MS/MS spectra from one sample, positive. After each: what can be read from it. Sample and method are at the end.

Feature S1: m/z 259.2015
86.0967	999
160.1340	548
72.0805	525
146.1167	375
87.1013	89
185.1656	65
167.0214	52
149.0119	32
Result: C13H27N2O3+; most likely C13H26N2O3 as [M+H]+. No structure assigned. Likely class: Carboxylic acids and derivatives. It comes off at 3.4 min.
Assigned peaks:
  72.0805 = C4H10N+ (C9H17NO3 lost)
  86.0967 = C5H12N+ (C8H15NO3 lost)
  146.1167 = C7H16NO2+ (C6H11NO lost)
Possible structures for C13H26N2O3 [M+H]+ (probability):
  0.13 CCOC(=O)C(NC(=O)C(N)C(C)C)C(C)CC (in silico)
  0.87 other

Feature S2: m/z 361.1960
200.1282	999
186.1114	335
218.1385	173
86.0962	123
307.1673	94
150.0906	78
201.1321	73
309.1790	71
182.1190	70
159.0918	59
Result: Ion formula C16H29N2O7+; adduct and structure open. It comes off at 1.6 min.
Assigned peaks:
  86.0962 = C5H12N+
  150.0906 = C9H12NO+
  159.0918 = C10H11N2+
  186.1114 = C9H16NO3+ (C7H13NO4 lost)
  200.1282 = C10H18NO3+ (C6H11NO4 lost)
  218.1385 = C10H20NO4+ (C6H9NO3 lost)

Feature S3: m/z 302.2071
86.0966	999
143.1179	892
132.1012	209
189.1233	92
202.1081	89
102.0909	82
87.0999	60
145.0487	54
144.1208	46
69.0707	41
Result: C14H28N3O4+; most likely C14H27N3O4 as [M+H]+. No structure assigned. It comes off at 3.0 min.
Assigned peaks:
  69.0707 = C5H9+
  86.0966 = C5H12N+
  102.0909 = C5H12NO+
  132.1012 = C6H14NO2+ (C8H14N2O2 lost)
  143.1179 = C7H15N2O+ (C7H13NO3 lost)
  145.0487 = C6H9O4+ (C8H19N3 lost)
  189.1233 = C8H17N2O3+ (C6H11NO lost)
Possible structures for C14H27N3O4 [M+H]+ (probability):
  0.17 Gly-Ile-Ile, CCC(C)C(NC(=O)C(NC(=O)CN)C(C)CC)C(=O)O
  0.05 Gly-Leu-Ile, CCC(C)C(NC(=O)C(CC(C)C)NC(=O)CN)C(=O)O
  0.04 Gly-Ile-Leu, CCC(C)C(NC(=O)CN)C(=O)NC(CC(C)C)C(=O)O
  0.74 other

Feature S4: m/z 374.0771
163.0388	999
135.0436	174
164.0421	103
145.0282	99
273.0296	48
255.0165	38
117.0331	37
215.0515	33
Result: Best formula C15H14F3N3O3S as [M+H]+; not identified further. It comes off at 2.1 min.
Assigned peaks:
  135.0436 = C8H7O2+

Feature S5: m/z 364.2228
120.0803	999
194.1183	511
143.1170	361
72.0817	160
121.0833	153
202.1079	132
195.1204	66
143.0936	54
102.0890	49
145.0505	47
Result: C19H30N3O4+; most likely C19H29N3O4 as [M+H]+. No structure assigned. It comes off at 3.8 min.
Assigned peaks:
  120.0803 = C8H10N+
  143.1170 = C7H15N2O+
  202.1079 = C9H16NO4+ (C10H14N2 lost)

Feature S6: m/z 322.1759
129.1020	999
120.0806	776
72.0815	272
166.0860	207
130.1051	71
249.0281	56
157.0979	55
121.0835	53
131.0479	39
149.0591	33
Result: C16H24N3O4+; most likely C16H23N3O4 as [M+H]+. No structure assigned. It comes off at 2.8 min.
Assigned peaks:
  72.0815 = C4H10N+
  120.0806 = C8H10N+
  129.1020 = C6H13N2O+ (C10H11NO3 lost)
  166.0860 = C9H12NO2+ (C7H12N2O2 lost)

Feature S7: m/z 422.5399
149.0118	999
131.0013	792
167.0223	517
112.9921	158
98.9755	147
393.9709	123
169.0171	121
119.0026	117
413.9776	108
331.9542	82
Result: Unassigned. It comes off at 5.3 min.

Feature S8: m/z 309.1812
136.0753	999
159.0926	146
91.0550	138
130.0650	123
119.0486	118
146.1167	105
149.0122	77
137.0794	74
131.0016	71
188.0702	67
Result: C16H25N2O4+; most likely C16H24N2O4 as [M+H]+. No structure assigned. Likely class: Carboxylic acids and derivatives. It comes off at 3.1 min.
Assigned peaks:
  91.0550 = C7H7+
  119.0486 = C8H7O+ (C8H18N2O3 lost)
  130.0650 = C9H8N+ (C7H17NO4 lost)
  136.0753 = C8H10NO+ (C8H15NO3 lost)
  146.1167 = C7H16NO2+ (C9H9NO2 lost)

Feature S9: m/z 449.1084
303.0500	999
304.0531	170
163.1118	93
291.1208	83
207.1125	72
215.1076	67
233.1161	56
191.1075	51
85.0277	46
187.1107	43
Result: Ion formula C21H21O11+; adduct and structure open. Likely class: Flavonoids. It comes off at 3.5 min.
Assigned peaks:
  85.0277 = C4H5O2+
  163.1118 = C11H15O+
  187.1107 = C13H15O+
  233.1161 = C14H17O3+
  303.0500 = C15H11O7+ (C6H10O4 lost)

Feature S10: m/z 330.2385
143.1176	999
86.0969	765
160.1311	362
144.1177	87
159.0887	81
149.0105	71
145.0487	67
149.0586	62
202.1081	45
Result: C16H32N3O4+; most likely C16H31N3O4 as [M+H]+. No structure assigned. It comes off at 3.9 min.
Assigned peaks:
  86.0969 = C5H12N+
  143.1176 = C7H15N2O+ (C9H17NO3 lost)
  145.0487 = C6H9O4+ (C10H23N3 lost)
  149.0586 = C9H9O2+ (C7H23N3O2 lost)

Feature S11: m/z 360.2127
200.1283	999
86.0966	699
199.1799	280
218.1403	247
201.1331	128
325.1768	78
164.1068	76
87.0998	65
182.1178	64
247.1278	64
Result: Tentative composition C16H30N3O6+. It comes off at 1.5 min.
Assigned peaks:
  86.0966 = C5H12N+
  164.1068 = C10H14NO+ (C6H16N2O5 lost)
  182.1178 = C10H16NO2+ (C6H14N2O4 lost)
  199.1799 = C11H23N2O+ (C5H7NO5 lost)
  200.1283 = C10H18NO3+ (C6H12N2O3 lost)
  218.1403 = C13H18N2O+•
  247.1278 = C10H19N2O5+ (C6H11NO lost)

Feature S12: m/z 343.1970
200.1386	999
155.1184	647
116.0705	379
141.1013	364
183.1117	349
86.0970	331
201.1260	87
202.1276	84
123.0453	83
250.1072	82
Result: C15H27N4O5+; most likely C15H26N4O5 as [M+H]+. No structure assigned. Likely class: Carboxylic acids and derivatives. It comes off at 1.7 min.
Assigned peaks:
  86.0970 = C5H12N+
  116.0705 = C5H10NO2+
  141.1013 = C7H13N2O+
  155.1184 = C8H15N2O+ (C7H12N2O4 lost)
  183.1117 = C9H15N2O2+ (C6H12N2O3 lost)
  200.1386 = C9H18N3O2+ (C6H9NO3 lost)
  250.1072 = C13H16NO4+ (C2H11N3O lost)
Possible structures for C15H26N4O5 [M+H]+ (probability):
  0.15 Asn-Ile-Pro, CCC(C)C(NC(=O)C(N)CC(N)=O)C(=O)N1CCCC1C(=O)O
  0.03 Asn-Leu-Pro, CC(C)CC(NC(=O)C(N)CC(N)=O)C(=O)N1CCCC1C(=O)O
  0.82 other

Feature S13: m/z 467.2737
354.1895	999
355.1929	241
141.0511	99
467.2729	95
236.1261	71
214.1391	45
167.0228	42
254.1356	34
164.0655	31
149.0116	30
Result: C22H40N2NaO7+; most likely C22H40N2O7 as [M+Na]+. No structure assigned. Likely class: Peptidomimetics. It comes off at 5.5 min.
Assigned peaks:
  236.1261 = C11H19NNaO3+
  354.1895 = C18H28NO6+ (C4H12NNaO lost)
  467.2729 = C22H40N2NaO7+ (precursor)

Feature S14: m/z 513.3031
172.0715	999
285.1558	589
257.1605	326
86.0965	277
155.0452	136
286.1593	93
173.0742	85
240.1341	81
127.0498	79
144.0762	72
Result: C23H41N6O7+; most likely C23H40N6O7 as [M+H]+. No structure assigned. Likely class: Polypeptides. It comes off at 3.2 min.
Assigned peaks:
  86.0965 = C5H12N+
  127.0498 = C5H7N2O2+
  144.0762 = C5H10N3O2+
  155.0452 = C6H7N2O3+
  172.0715 = C6H10N3O3+
  240.1341 = C11H18N3O3+
  257.1605 = C11H21N4O3+
  285.1558 = C12H21N4O4+

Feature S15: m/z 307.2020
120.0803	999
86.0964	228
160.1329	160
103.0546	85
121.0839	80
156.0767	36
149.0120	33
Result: C17H27N2O3+; most likely C17H26N2O3 as [M+H]+. No structure assigned. Likely class: Carboxylic acids and derivatives. It comes off at 4.0 min.
Assigned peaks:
  86.0964 = C5H12N+
  103.0546 = C8H7+
  120.0803 = C8H10N+ (C9H17NO3 lost)
  160.1329 = C8H18NO2+ (C9H9NO lost)
Possible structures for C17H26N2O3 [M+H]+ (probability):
  0.20 CCOC(=O)C(CC(C)C)NC(=O)C(N)Cc1ccccc1 (in silico)
  0.80 other

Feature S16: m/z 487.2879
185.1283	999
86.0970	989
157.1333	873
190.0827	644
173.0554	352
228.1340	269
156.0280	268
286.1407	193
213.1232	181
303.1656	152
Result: C21H39N6O7+; most likely C21H38N6O7 as [M+H]+. No structure assigned. Likely class: Polypeptides. It comes off at 2.5 min.
Assigned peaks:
  86.0970 = C5H12N+
  156.0280 = C6H6NO4+
  157.1333 = C8H17N2O+
  173.0554 = C6H9N2O4+
  185.1283 = C9H17N2O2+
  190.0827 = C6H12N3O4+
  213.1232 = C10H17N2O3+
  228.1340 = C10H18N3O3+
  286.1407 = C14H22O6+•
  303.1656 = C12H23N4O5+ (C9H16N2O2 lost)

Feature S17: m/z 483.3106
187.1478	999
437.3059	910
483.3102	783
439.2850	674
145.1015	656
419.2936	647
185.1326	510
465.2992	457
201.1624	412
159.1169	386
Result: Ion formula C30H43O5+; adduct and structure open. It comes off at 4.2 min.
Assigned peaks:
  145.1015 = C11H13+
  159.1169 = C12H15+
  185.1326 = C14H17+
  187.1478 = C14H19+
  419.2936 = C29H39O2+ (CH2O2 + H2O lost)
  439.2850 = C28H39O4+ (C2H4O lost)
  465.2992 = C30H41O4+ (H2O lost)
  483.3102 = C30H43O5+ (precursor)

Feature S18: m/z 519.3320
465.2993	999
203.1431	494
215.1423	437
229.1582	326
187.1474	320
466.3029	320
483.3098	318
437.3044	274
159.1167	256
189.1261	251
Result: Level 3: related to the [M+H]+ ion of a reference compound, CC1CCC2(C(=O)O)CCC3(C)C(=CCC4C5(C)C(O)C(O)C(O)C(C)(C)C5CCC43C)C2C1(C)O, with +O -H2 (+13.9793 Da). Likely C30H46O7, observed as [M+H]+. Treat the relationship as a lead only. It comes off at 4.3 min.
Assigned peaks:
  159.1167 = C12H15+
  187.1474 = C14H19+
  189.1261 = C13H17O+
  203.1431 = C14H19O+
  215.1423 = C15H19O+
  229.1582 = C16H21O+
  437.3044 = C29H41O3+ (CH6O4 lost)
  465.2993 = C30H41O4+ (3 H2O lost)
  483.3098 = C30H43O5+ (2 H2O lost)

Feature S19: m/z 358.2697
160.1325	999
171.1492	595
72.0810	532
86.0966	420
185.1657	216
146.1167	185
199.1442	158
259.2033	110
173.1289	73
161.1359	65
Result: C18H36N3O4+; most likely C18H35N3O4 as [M+H]+. No structure assigned. Likely class: Polypeptides. It comes off at 3.9 min.
Assigned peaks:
  72.0810 = C4H10N+
  86.0966 = C5H12N+
  146.1167 = C7H16NO2+
  160.1325 = C8H18NO2+ (C10H18N2O2 lost)
  171.1492 = C9H19N2O+ (C9H17NO3 lost)
  173.1289 = C8H17N2O2+ (C10H19NO2 lost)
  199.1442 = C10H19N2O2+ (C8H17NO2 lost)
  259.2033 = C16H25N3+•
Possible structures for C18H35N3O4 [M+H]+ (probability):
  0.07 CCOC(=O)C(CC(C)C)NC(=O)C(NC(=O)C(N)C(C)C)C(C)C (in silico)
  0.03 CCOC(=O)C(NC(=O)C(NC(=O)C(N)C(C)C)C(C)C)C(C)CC (in silico)
  0.90 other

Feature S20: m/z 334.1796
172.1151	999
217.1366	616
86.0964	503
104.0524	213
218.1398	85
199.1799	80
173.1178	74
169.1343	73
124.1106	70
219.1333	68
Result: C14H28N3O4S+; most likely C14H27N3O4S as [M+H]+. No structure assigned. It comes off at 1.4 min.
Assigned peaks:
  86.0964 = C5H12N+
  104.0524 = C4H10NS+
  172.1151 = C9H18NS+ (C5H10N2O4 lost)
  199.1799 = C11H23N2O+ (C3H5NO3S lost)
  217.1366 = C10H21N2OS+ (C4H7NO3 lost)
  219.1333 = C9H19N2O4+ (C5H9NS lost)
Possible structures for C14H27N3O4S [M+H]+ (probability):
  0.08 Met-Leu-Ala, CSCCC(N)C(=O)NC(CC(C)C)C(=O)NC(C)C(=O)O
  0.05 Met-Ile-Ala, CCC(C)C(NC(=O)C(N)CCSC)C(=O)NC(C)C(=O)O
  0.87 other

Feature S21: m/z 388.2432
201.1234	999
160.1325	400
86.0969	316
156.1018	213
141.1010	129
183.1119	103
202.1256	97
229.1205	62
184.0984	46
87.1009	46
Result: C18H34N3O6+; most likely C18H33N3O6 as [M+H]+. No structure assigned. Likely class: Polypeptides. It comes off at 3.9 min.
Assigned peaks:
  86.0969 = C5H12N+
  141.1010 = C7H13N2O+
  156.1018 = C8H14NO2+
  160.1325 = C8H18NO2+
  183.1119 = C9H15N2O2+
  201.1234 = C9H17N2O3+ (C9H17NO3 lost)

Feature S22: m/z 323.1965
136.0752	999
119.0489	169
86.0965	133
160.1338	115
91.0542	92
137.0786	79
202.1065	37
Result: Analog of H-Tyr-Leu-OH (CC(C)CC(NC(=O)C(N)Cc1ccc(O)cc1)C(=O)O); mass difference +28.0313, +C2H4. That gives C17H26N2O4 ([M+H]+). The link is tentative. It comes off at 3.6 min.
Assigned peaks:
  86.0965 = C5H12N+
  91.0542 = C7H7+
  119.0489 = C8H7O+
  136.0752 = C8H10NO+ (C9H17NO3 lost)
  160.1338 = C8H18NO2+ (C9H9NO2 lost)

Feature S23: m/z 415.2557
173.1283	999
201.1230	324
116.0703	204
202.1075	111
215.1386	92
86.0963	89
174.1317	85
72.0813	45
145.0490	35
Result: C19H35N4O6+; most likely C19H34N4O6 as [M+H]+. No structure assigned. It comes off at 3.0 min.
Assigned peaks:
  72.0813 = C4H10N+
  86.0963 = C5H12N+
  116.0703 = C5H10NO2+
  173.1283 = C8H17N2O2+
  201.1230 = C9H17N2O3+
  202.1075 = C9H16NO4+
  215.1386 = C10H19N2O3+
Possible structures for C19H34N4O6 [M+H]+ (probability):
  0.06 CC(C)CC(NC(=O)C(N)CO)C(=O)NC(C(=O)N1CCCC1C(=O)O)C(C)C (in silico)
  0.05 CCC(C)C(NC(=O)C(N)CO)C(=O)NC(C(=O)N1CCCC1C(=O)O)C(C)C (in silico)
  0.89 other

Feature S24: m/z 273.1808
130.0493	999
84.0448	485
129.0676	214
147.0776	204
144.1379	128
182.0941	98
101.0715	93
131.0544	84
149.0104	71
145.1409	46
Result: [M+H]+ of C13H24N2O4; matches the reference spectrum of CCCCCCCC(=O)NC(CCC(N)=O)C(=O)O. It comes off at 4.0 min.
Assigned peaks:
  84.0448 = C4H6NO+ (C9H19NO3 lost)
  101.0715 = C4H9N2O+ (C9H16O3 lost)
  130.0493 = C5H8NO3+ from *C(CCC(N)=O)C(=O)O
  144.1379 = C8H18NO+ from *NC(=O)CCCCCCC

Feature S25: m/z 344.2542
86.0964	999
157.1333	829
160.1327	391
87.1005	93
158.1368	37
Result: C17H34N3O4+; most likely C17H33N3O4 as [M+H]+. No structure assigned. Likely class: Polypeptides. It comes off at 3.9 min.
Assigned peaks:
  86.0964 = C5H12N+
  157.1333 = C8H17N2O+ (C9H17NO3 lost)
  160.1327 = C8H18NO2+ (C9H16N2O2 lost)

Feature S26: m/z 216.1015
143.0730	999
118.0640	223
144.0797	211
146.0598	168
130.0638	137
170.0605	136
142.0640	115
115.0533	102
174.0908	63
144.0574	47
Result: Ion formula C13H14NO2+; adduct and structure open. Likely class: Indoles and derivatives. It comes off at 3.2 min.
Assigned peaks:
  115.0533 = C9H7+ (C4H7NO2 lost)
  118.0640 = C8H8N+ (C5H6O2 lost)
  142.0640 = C10H8N+ (C3H6O2 lost)
  143.0730 = C10H9N+•
  144.0797 = C10H10N+ (C3H4O2 lost)
  146.0598 = C9H8NO+ (C4H6O lost)
  170.0605 = C11H8NO+ (C2H6O lost)
  174.0908 = C11H12NO+ (C2H2O lost)

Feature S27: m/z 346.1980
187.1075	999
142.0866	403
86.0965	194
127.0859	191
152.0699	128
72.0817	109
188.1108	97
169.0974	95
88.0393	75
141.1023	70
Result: C15H28N3O6+; most likely C15H27N3O6 as [M+H]+. No structure assigned. It comes off at 2.5 min.
Assigned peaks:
  86.0965 = C5H12N+
  88.0393 = C3H6NO2+
  127.0859 = C6H11N2O+
  141.1023 = C7H13N2O+
  142.0866 = C7H12NO2+
  152.0699 = C8H10NO2+ (C7H18N2O4 lost)
  169.0974 = C8H13N2O2+ (C7H15NO4 lost)
  187.1075 = C8H15N2O3+ (C7H13NO3 lost)

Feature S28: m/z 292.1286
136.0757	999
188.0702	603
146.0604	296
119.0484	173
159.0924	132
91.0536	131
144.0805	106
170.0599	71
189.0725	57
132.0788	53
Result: Ion formula C14H18N3O4+; adduct and structure open. Likely class: Carboxylic acids and derivatives. It comes off at 1.5 min.
Assigned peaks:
  91.0536 = C7H7+
  119.0484 = C8H7O+ (C6H11N3O3 lost)
  136.0757 = C8H10NO+ (C6H8N2O3 lost)
  144.0805 = C10H10N+ (C4H8N2O4 lost)
  146.0604 = C9H8NO+ (C5H10N2O3 lost)
  159.0924 = C10H11N2+ (C4H7NO4 lost)
  170.0599 = C11H8NO+ (C3H10N2O3 lost)
  188.0702 = C11H10NO2+ (C3H8N2O2 lost)
Possible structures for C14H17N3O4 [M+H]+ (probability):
  0.30 NC(CO)C(=O)NC(Cc1c[nH]c2ccccc12)C(=O)O
  0.03 Trp-Ser, NC(Cc1c[nH]c2ccccc12)C(=O)NC(CO)C(=O)O
  0.67 other

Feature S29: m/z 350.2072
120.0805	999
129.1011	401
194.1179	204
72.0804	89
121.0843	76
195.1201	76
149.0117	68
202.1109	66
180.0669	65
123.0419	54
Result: C18H28N3O4+; most likely C18H27N3O4 as [M+H]+. No structure assigned. Likely class: Carboxylic acids and derivatives. It comes off at 3.7 min.
Assigned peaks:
  72.0804 = C4H10N+
  120.0805 = C8H10N+
  129.1011 = C6H13N2O+
  194.1179 = C11H16NO2+ (C7H12N2O2 lost)
Possible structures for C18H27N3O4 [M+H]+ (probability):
  0.20 CCOC(=O)C(Cc1ccccc1)NC(=O)C(NC(=O)CN)C(C)C (in silico)
  0.80 other

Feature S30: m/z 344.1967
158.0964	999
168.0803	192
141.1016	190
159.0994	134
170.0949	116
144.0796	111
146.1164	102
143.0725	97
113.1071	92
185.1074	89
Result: C19H26N3O3+; most likely C19H25N3O3 as [M+H]+. No structure assigned. It comes off at 3.6 min.
Assigned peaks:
  113.1071 = C6H13N2+
  141.1016 = C7H13N2O+
  144.0796 = C10H10N+
  146.1164 = C7H16NO2+ (C12H10N2O lost)
  158.0964 = C11H12N+ (C8H14N2O3 lost)
  168.0803 = C12H10N+ (C7H16N2O3 lost)
  185.1074 = C12H13N2+ (C7H13NO3 lost)
Possible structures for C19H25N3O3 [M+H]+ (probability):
  0.08 CC(C)CC(NC(=O)C1Cc2c([nH]c3ccccc23)C(C)N1)C(=O)O (in silico)
  0.05 CCC(C)C(NC(=O)C1Cc2c([nH]c3ccccc23)C(C)N1)C(=O)O (in silico)
  0.87 other

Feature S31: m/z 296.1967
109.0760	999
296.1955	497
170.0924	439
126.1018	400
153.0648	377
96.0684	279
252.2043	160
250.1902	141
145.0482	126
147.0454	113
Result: C15H26N3O3+; most likely C15H25N3O3 as [M+H]+. No structure assigned. Likely class: Carboxylic acids and derivatives. It comes off at 3.5 min.
Assigned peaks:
  109.0760 = C6H9N2+ (C9H17NO3 lost)
  126.1018 = C6H12N3+ (C9H14O3 lost)
  153.0648 = C7H9N2O2+ (C8H17NO lost)
  170.0924 = C7H12N3O2+ (C8H14O lost)
  250.1902 = C14H24N3O+ (CH2O2 lost)
  296.1955 = C15H26N3O3+ (precursor)
Possible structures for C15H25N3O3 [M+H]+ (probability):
  0.21 CCCCCCCC(=O)NC(Cc1cncn1C)C(=O)O (in silico)
  0.79 other

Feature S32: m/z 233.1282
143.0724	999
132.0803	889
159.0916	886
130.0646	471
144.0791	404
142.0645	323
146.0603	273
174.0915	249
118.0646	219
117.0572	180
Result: Tryptophan ethyl ester, C13H16N2O2, [M+H]+, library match (level 2). SMILES CCOC(=O)C(N)Cc1c[nH]c2ccccc12. Class: Organic acids and derivatives / Carboxylic acids and derivatives. It comes off at 3.2 min.
Assigned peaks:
  117.0572 = C8H7N+•
  118.0646 = C8H8N+ from *c1c[nH]c2ccccc12
  130.0646 = C9H8N+ indolylmethyl (quinolinium)
  132.0803 = C9H10N+ from *Cc1c[nH]c2ccccc12
  142.0645 = C10H8N+ (C3H9NO2 lost)
  143.0724 = C10H9N+•
  146.0603 = C9H8NO+ (C4H9NO lost)
  159.0916 = C10H11N2+ tryptophan immonium
  174.0915 = C11H12NO+ (C2H5NO lost)

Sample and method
Source given for the study: food metagenome
Acquired on: maXis
Preparation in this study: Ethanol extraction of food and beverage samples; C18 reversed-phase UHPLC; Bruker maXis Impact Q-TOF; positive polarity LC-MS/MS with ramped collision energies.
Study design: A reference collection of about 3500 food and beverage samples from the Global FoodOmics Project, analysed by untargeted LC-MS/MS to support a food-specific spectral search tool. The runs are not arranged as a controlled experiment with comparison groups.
Extract: ethanol
Method: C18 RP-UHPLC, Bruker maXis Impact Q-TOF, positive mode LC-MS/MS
Material: food and beverage
Study: Global Foodomics dataset 3500
